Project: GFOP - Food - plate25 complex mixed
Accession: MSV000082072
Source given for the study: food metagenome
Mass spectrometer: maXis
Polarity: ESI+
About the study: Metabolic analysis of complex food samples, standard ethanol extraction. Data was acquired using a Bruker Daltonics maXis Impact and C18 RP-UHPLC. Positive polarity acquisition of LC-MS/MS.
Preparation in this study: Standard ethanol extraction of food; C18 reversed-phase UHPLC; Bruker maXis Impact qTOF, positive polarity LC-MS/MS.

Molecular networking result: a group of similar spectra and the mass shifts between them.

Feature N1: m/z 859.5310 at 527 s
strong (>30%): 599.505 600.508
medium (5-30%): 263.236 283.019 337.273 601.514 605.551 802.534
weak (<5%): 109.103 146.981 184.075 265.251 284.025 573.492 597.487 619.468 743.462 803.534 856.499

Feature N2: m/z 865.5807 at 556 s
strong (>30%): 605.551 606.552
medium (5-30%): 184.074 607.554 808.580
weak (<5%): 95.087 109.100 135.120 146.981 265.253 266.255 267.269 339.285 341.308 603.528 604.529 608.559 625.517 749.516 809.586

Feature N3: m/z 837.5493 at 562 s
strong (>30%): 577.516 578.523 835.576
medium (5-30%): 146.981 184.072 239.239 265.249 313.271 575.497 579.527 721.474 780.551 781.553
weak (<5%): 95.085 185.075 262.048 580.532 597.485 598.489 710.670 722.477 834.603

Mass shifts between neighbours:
N3 to N2: +28.031, +C2H4
N1 to N2: +6.050, +H6

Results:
N2: Main product ions: 749.516 C43H74O8P+, 605.551 C39H73O4+, 341.308 C21H41O3+. Ion C45H86O13P+, likely [M+H]+ of C45H85O13P; structure open. Class: Glycerophospholipids. (p = 0.97)
N3: Ion C43H82O13P+, likely [M+H]+ of C43H81O13P; structure open. Class: Glycerophospholipids. (p = 0.92)
N1: Ion C45H80O13P+, likely [M+H]+ of C45H79O13P; structure open. Class: Glycerophospholipids.
